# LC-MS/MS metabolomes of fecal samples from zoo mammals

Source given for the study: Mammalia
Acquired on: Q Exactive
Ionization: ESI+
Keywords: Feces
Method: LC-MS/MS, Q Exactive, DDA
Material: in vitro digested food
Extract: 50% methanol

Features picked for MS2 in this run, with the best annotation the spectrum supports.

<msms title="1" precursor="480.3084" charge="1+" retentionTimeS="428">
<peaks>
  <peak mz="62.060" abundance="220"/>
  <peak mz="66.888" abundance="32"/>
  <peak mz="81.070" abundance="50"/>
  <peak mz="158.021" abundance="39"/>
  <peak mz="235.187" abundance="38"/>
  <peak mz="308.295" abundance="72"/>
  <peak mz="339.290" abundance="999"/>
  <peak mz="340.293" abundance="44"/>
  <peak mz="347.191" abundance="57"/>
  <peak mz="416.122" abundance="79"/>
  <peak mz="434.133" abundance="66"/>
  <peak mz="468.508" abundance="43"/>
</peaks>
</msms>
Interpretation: lysophosphatidylethanolamine; LPE 18:1; C23H46NO7P; [M+H]+.
Fragment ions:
62.060 = C2H8NO+
81.070 = C6H9+
308.295 = C20H38NO+
339.290 = C21H39O3+

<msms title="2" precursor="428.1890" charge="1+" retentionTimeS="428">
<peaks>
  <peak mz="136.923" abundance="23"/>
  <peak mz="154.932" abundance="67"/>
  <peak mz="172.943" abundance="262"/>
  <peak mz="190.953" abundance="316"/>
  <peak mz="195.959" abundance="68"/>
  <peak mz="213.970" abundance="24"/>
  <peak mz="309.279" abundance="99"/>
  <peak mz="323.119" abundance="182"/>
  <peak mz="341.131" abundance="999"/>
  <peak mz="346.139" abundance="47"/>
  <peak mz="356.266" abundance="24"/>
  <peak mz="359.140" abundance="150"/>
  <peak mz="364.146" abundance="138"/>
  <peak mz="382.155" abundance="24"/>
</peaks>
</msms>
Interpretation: Unassigned.

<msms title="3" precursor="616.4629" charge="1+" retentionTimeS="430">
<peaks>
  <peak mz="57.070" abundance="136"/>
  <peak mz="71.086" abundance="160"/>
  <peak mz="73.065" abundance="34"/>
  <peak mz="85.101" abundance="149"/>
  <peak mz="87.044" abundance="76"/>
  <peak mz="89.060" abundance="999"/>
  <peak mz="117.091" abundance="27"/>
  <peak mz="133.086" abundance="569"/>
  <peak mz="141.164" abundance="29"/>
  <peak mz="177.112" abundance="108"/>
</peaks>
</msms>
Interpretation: C30H66NO11+; most likely C30H62O11 as [M+NH4]+. No structure assigned. Confidence 0.99.
Fragment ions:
57.070 = C4H9+
71.086 = C5H11+
85.101 = C6H13+
87.044 = C4H7O2+
89.060 = C4H9O2+
133.086 = C6H13O3+
177.112 = C8H17O4+
Candidates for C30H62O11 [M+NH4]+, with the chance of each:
CCCCCCCCCCOCCOCCOCCOCCOCCOCCOCCOCCOCCOCCO: 0.46
something else: 0.54

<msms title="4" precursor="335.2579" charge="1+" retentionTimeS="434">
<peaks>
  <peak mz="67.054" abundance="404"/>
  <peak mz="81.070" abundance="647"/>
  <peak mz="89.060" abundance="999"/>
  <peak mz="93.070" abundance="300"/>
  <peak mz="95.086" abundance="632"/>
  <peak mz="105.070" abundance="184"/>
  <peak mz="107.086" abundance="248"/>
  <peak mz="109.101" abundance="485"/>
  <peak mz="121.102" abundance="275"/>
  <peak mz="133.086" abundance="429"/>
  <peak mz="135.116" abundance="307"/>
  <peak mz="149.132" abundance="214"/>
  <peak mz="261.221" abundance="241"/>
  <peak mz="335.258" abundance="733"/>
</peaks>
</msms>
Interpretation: The ion is C21H35O3+. Confidence 0.91.
Fragment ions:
67.054 = C5H7+
81.070 = C6H9+
93.070 = C7H9+
95.086 = C7H11+
105.070 = C8H9+
107.086 = C8H11+
109.101 = C8H13+
121.102 = C9H13+
135.116 = C10H15+
149.132 = C11H17+
261.221 = C18H29O+ (C3H6O2 lost)
335.258 = C21H35O3+ (precursor)

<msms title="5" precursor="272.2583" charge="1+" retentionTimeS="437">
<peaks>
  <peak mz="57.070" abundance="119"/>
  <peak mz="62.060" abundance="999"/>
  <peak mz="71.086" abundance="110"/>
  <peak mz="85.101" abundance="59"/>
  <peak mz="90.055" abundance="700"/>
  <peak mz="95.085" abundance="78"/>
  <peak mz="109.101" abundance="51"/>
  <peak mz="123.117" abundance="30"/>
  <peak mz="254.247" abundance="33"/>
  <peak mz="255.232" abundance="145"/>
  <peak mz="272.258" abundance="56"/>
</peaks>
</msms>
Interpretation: Lipid: NAE 14:0 (C16H33NO2, [M+H]+).
Fragment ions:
57.070 = C4H9+
62.060 = C2H8NO+
71.086 = C5H11+
85.101 = C6H13+
90.055 = C3H8NO2+
95.085 = C7H11+
109.101 = C8H13+
255.232 = C16H31O2+ (NH3 lost)
272.258 = C16H34NO2+ (precursor)

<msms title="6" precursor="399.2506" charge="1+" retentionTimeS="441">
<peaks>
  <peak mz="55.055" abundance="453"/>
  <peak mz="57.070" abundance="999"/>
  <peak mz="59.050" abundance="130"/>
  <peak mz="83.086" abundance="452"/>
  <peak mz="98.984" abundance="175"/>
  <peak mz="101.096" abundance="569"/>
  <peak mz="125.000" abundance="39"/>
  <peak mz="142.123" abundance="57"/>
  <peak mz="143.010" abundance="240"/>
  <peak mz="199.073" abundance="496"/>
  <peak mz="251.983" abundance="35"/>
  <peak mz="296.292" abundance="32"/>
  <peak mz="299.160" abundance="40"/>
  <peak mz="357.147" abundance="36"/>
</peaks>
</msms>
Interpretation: Tri(butoxyethyl)phosphate, C18H39O7P, [M+H]+, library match (level 2). SMILES O(CCCC)CCOP(=O)(OCCOCCCC)OCCOCCCC.
Fragment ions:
55.055 = C4H7+
57.070 = C4H9+
59.050 = C3H7O+
83.086 = C6H11+
98.984 = H4O4P+
101.096 = C6H13O+
125.000 = C2H6O4P+
143.010 = C2H8O5P+
199.073 = C6H16O5P+

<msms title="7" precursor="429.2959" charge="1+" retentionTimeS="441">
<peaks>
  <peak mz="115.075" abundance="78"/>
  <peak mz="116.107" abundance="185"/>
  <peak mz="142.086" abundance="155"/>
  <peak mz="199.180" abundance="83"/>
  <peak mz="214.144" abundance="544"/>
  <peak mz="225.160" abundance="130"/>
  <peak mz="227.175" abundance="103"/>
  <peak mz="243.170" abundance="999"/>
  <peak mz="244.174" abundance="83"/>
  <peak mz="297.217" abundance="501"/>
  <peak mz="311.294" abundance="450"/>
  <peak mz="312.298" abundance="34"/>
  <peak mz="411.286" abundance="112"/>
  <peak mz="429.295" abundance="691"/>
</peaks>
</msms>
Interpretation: C22H41N2O6+; most likely C22H40N2O6 as [M+H]+. No structure assigned. Confidence 0.70.
Fragment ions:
115.075 = C6H11O2+
116.107 = C6H14NO+
142.086 = C7H12NO2+
199.180 = C11H23N2O+
214.144 = C11H20NO3+
225.160 = C12H21N2O2+
227.175 = C12H23N2O2+
243.170 = C12H23N2O3+
297.217 = C16H29N2O3+
311.294 = C20H39O2+
411.286 = C22H39N2O5+ (H2O lost)
429.295 = C22H41N2O6+ (precursor)

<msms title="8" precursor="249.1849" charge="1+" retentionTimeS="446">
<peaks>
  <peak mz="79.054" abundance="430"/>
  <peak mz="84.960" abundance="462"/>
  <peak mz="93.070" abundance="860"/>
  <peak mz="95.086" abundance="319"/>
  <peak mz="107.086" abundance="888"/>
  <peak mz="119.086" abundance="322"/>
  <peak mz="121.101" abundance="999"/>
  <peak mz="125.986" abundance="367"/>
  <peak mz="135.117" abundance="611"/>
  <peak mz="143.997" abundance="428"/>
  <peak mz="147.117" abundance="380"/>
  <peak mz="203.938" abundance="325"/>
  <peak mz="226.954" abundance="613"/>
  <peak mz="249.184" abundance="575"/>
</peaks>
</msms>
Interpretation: The ion is C16H25O2+. Confidence 1.00.
Fragment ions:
79.054 = C6H7+
93.070 = C7H9+
95.086 = C7H11+
107.086 = C8H11+
119.086 = C9H11+
121.101 = C9H13+
135.117 = C10H15+
147.117 = C11H15+
249.184 = C16H25O2+ (precursor)

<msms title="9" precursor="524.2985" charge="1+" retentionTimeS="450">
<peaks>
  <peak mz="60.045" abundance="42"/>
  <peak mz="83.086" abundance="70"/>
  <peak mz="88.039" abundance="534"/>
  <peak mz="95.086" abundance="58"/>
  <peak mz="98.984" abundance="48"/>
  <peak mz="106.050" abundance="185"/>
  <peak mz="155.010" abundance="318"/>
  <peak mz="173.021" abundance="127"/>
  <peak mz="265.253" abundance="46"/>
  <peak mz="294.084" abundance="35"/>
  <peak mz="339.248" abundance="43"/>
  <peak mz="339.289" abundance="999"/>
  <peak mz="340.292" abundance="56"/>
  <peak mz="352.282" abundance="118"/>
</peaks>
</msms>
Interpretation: Tentative: LPS 18:1 (C24H46NO9P, [M+H]+). The chain is known only by its carbons and double bonds.
Fragment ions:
83.086 = C6H11+
88.039 = C3H6NO2+
106.050 = C3H8NO3+
155.010 = C3H8O5P+
173.021 = C3H10O6P+
265.253 = C18H33O+
339.289 = C21H39O3+

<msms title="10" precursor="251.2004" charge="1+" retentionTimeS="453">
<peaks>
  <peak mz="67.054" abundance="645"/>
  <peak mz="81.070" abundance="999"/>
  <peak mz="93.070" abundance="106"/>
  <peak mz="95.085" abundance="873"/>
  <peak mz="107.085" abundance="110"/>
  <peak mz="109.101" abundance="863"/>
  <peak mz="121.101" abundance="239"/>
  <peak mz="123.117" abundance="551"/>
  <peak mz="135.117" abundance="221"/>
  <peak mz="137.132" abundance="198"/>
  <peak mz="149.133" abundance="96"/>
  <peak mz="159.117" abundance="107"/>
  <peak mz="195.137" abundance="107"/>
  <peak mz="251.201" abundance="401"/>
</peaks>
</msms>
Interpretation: The ion is C16H27O2+. Class: Fatty Acyls. Confidence 1.00.
Fragment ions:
67.054 = C5H7+
81.070 = C6H9+
93.070 = C7H9+
95.085 = C7H11+
107.085 = C8H11+
109.101 = C8H13+
121.101 = C9H13+
123.117 = C9H15+
135.117 = C10H15+
137.132 = C10H17+
149.133 = C11H17+
195.137 = C12H19O2+ (C4H8 lost)
251.201 = C16H27O2+ (precursor)

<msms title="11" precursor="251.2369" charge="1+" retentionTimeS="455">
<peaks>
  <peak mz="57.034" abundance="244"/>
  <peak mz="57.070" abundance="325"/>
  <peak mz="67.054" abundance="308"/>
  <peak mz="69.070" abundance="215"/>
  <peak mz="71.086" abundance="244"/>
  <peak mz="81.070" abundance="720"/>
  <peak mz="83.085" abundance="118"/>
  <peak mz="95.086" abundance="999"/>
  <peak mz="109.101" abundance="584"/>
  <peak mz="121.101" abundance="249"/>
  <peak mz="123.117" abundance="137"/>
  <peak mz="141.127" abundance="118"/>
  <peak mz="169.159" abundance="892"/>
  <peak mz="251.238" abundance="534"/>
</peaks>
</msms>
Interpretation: The ion is C17H31O+. Confidence 1.00.
Fragment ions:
57.034 = C3H5O+
57.070 = C4H9+
67.054 = C5H7+
69.070 = C5H9+
71.086 = C5H11+
81.070 = C6H9+
83.085 = C6H11+
95.086 = C7H11+
109.101 = C8H13+
121.101 = C9H13+
123.117 = C9H15+
141.127 = C9H17O+
169.159 = C11H21O+ (C6H10 lost)
251.238 = C17H31O+ (precursor)

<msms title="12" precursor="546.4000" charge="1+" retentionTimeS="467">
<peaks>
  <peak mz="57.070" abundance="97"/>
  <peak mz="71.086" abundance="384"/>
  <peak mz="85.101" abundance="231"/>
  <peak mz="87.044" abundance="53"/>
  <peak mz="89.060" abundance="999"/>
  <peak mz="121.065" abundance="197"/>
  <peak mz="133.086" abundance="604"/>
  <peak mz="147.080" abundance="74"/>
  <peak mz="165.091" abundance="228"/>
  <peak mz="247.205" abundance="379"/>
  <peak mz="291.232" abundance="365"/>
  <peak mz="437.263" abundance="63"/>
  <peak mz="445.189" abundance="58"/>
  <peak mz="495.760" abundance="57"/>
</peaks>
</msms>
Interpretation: C29H56NO8+; most likely C29H52O8 as [M+NH4]+. No structure assigned. Confidence 0.98.
Fragment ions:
57.070 = C4H9+
71.086 = C5H11+
85.101 = C6H13+
87.044 = C4H7O2+
121.065 = C8H9O+
147.080 = C10H11O+
165.091 = C10H13O2+
247.205 = C17H27O+
291.232 = C19H31O2+
Candidates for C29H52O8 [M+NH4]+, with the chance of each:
CCCCCCCCCc1ccc(OCCOCCOCCOCCOCCOCCOCCO)cc1: 0.49
CCCCCCC(C)(C)c1ccc(OCCOCCOCCOCCOCCOCCOCCO)cc1: 0.06
CCC(C)CCC(CC)c1ccc(OCCOCCOCCOCCOCCOCCOCCO)cc1: 0.05
CC(C)CCCCCCc1ccc(OCCOCCOCCOCCOCCOCCOCCO)cc1: 0.03
something else: 0.37

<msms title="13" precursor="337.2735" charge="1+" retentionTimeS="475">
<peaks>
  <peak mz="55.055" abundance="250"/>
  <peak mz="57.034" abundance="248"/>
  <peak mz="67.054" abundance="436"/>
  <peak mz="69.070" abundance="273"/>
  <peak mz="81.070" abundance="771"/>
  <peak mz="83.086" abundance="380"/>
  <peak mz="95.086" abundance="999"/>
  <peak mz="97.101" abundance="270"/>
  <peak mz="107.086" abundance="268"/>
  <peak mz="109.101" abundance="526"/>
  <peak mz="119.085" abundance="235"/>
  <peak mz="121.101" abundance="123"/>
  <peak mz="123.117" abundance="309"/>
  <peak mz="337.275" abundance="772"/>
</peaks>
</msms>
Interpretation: The ion is C21H37O3+. Confidence 1.00.
Fragment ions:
55.055 = C4H7+
57.034 = C3H5O+
67.054 = C5H7+
69.070 = C5H9+
81.070 = C6H9+
83.086 = C6H11+
95.086 = C7H11+
97.101 = C7H13+
107.086 = C8H11+
109.101 = C8H13+
119.085 = C9H11+
121.101 = C9H13+
123.117 = C9H15+
337.275 = C21H37O3+ (precursor)

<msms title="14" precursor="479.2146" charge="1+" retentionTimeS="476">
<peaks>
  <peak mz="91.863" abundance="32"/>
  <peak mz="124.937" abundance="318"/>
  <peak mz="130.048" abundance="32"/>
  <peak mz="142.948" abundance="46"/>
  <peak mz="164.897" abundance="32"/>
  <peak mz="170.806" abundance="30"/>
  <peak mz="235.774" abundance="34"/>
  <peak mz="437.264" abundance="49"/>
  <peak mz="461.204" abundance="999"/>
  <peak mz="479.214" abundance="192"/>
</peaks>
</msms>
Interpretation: Unknown.

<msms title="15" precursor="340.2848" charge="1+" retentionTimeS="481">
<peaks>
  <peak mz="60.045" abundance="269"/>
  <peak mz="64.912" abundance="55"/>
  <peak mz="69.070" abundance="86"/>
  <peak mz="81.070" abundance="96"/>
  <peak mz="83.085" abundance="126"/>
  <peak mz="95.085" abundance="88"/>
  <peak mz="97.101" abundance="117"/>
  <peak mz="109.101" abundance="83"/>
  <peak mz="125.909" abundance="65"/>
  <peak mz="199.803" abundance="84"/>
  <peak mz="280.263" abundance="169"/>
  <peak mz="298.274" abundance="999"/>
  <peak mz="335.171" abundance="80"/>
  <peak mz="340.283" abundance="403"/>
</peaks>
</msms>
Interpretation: The ion is C20H38NO3+. Confidence 1.00.
Fragment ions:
60.045 = C2H6NO+
69.070 = C5H9+
81.070 = C6H9+
83.085 = C6H11+
95.085 = C7H11+
97.101 = C7H13+
109.101 = C8H13+
280.263 = C18H34NO+ (C2H4O2 lost)
298.274 = C18H36NO2+ (C2H2O lost)
340.283 = C20H38NO3+ (precursor)

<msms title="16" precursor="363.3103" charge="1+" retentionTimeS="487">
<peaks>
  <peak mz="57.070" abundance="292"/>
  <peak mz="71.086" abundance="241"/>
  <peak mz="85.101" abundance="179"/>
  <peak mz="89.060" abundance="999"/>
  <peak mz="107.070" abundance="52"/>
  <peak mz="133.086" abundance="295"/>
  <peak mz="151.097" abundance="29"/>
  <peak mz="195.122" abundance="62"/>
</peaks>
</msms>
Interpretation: 3,6,9,12-Tetraoxatetracosan-1-ol, C20H42O5, [M+H]+, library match (level 2). SMILES CCCCCCCCCCCCOCCOCCOCCOCCO Chain isomers are possible.
Fragment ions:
57.070 = C4H9+
71.086 = C5H11+
85.101 = C6H13+
107.070 = C4H11O3+
151.097 = C6H15O4+
195.122 = C8H19O5+

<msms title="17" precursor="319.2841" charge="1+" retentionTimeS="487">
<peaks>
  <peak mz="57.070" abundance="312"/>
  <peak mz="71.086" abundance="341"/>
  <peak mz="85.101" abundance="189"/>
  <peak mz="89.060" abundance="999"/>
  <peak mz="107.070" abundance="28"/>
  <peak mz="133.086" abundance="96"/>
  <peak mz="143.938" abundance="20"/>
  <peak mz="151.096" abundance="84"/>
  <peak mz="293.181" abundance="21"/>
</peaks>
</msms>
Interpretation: [M+H]+, C18H38O4, CCCCCCCCCCCCOCCOCCOCCO, Triethylene Glycol Monododecyl Ether [level 2] The spectrum does not place double bonds or branches.
Fragment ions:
57.070 = C4H9+
71.086 = C5H11+
85.101 = C6H13+
107.070 = C4H11O3+
151.096 = C6H15O4+

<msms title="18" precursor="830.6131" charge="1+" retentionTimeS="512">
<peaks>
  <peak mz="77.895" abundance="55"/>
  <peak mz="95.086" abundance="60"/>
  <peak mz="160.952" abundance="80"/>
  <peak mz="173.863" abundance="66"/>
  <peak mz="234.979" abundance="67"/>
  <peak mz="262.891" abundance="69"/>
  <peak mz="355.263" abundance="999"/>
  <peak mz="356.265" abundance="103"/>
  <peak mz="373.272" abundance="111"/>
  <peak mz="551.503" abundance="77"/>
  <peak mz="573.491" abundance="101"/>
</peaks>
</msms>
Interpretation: Not annotated.

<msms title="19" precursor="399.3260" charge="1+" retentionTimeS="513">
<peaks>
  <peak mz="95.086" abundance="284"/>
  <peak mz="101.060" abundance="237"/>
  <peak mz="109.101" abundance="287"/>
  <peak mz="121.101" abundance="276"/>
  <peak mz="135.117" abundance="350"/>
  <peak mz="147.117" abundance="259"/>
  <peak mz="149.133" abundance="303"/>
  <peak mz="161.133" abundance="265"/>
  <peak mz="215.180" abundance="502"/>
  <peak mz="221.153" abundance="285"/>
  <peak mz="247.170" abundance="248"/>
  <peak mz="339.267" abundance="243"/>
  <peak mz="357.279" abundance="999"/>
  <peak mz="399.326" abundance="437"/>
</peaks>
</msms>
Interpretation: C27H43O2+; most likely C27H46O4 as [M+H-2H2O]+. No structure assigned. Confidence 0.77.
Fragment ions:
95.086 = C7H11+
101.060 = C5H9O2+
109.101 = C8H13+
121.101 = C9H13+
135.117 = C10H15+
147.117 = C11H15+
149.133 = C11H17+
161.133 = C12H17+
215.180 = C16H23+
221.153 = C14H21O2+
247.170 = C16H23O2+
339.267 = C24H35O+ (C3H8O lost)
357.279 = C24H37O2+ (C3H6 lost)
399.326 = C27H43O2+ (precursor)
Candidates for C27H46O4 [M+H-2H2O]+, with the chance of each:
CC(C)OC(=O)CCC(C)C1CCC2C3CCC4CC(O)CCC4(C)C3CC(O)C12C (in silico): 0.07
CCCOC(=O)CCC(C)C1CCC2C3CCC4CC(O)CCC4(C)C3CC(O)C12C: 0.07
CC(C)OC1CCC2(C)C(C1)CC(O)C1C2CCC2(C)C(C(C)CCC(=O)O)CCC12: 0.05
CC(C)OC1CC2CC(O)CCC2(C)C2CCC3(C)C(C(C)CCC(=O)O)CCC3C12: 0.03
something else: 0.78

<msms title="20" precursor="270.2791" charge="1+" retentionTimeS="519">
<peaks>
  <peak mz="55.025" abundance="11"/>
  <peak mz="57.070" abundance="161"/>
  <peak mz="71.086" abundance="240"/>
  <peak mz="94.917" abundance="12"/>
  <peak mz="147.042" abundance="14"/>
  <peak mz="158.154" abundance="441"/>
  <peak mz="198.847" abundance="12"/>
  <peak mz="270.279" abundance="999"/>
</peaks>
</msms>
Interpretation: C17H36NO+; most likely C17H35NO as [M+H]+. No structure assigned. Confidence 0.97.
Fragment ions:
57.070 = C4H9+
71.086 = C5H11+
158.154 = C9H20NO+
270.279 = C17H36NO+ (precursor)
Candidates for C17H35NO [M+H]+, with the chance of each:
N,N-bis(2-ethylhexyl)formamide, CCCCC(CC)CN(C=O)CC(CC)CCCC: 0.28
N,N-dioctylformamide, CCCCCCCCN(C=O)CCCCCCCC: 0.06
N-octylnonanamide, CCCCCCCCNC(=O)CCCCCCCC: 0.04
something else: 0.62

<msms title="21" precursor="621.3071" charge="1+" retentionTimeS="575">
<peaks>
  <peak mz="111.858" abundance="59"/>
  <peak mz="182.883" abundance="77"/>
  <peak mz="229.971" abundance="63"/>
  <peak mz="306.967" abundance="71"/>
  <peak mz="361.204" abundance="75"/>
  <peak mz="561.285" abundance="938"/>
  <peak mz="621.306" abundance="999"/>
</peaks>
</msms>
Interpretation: No confident match or formula.

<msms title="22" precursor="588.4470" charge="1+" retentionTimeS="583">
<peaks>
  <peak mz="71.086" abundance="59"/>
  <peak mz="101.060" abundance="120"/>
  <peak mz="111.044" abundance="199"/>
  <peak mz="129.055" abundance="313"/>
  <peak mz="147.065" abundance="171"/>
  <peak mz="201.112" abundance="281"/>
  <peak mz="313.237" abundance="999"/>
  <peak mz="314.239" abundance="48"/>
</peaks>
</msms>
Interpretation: C32H62NO8+; most likely C32H58O8 as [M+NH4]+. No structure assigned. Confidence 0.97.
Fragment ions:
71.086 = C5H11+
101.060 = C5H9O2+
111.044 = C6H7O2+
129.055 = C6H9O3+
147.065 = C6H11O4+
201.112 = C10H17O4+
313.237 = C18H33O4+

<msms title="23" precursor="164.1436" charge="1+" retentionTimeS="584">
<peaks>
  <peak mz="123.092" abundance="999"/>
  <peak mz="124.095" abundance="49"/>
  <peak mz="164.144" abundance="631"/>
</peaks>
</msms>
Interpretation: Unknown.

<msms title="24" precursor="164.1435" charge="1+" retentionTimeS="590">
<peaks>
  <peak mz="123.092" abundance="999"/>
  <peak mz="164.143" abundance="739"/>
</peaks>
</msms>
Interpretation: Not annotated.

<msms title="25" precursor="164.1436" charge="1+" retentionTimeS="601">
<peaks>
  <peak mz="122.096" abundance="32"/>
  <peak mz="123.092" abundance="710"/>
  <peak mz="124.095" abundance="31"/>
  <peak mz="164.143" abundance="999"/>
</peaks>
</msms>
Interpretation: Not annotated.

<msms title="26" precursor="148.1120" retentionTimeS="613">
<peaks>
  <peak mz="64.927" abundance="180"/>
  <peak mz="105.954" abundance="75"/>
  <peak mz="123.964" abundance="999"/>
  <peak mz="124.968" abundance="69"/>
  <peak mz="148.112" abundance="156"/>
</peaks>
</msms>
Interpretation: Unknown.

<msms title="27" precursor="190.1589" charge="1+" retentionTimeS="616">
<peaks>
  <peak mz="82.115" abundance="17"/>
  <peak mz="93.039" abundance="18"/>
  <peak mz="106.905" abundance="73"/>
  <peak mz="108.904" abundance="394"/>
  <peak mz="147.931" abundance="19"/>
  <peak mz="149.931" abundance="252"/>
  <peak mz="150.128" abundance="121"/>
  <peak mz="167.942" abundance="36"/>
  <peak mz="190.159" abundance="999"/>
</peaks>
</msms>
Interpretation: Unassigned.

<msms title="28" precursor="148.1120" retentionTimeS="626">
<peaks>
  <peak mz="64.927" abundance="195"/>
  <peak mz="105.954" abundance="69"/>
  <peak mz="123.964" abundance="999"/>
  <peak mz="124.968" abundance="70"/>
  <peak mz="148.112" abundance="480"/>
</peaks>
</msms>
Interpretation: Unknown.

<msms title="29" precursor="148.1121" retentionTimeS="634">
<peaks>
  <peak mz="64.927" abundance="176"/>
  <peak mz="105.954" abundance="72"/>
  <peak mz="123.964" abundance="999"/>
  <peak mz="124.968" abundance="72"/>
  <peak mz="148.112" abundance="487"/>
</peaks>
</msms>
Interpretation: Not annotated.

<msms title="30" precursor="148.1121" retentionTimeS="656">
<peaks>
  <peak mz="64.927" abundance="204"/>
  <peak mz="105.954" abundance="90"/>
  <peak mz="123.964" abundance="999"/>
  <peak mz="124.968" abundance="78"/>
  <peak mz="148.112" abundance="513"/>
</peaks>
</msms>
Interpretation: Unknown.
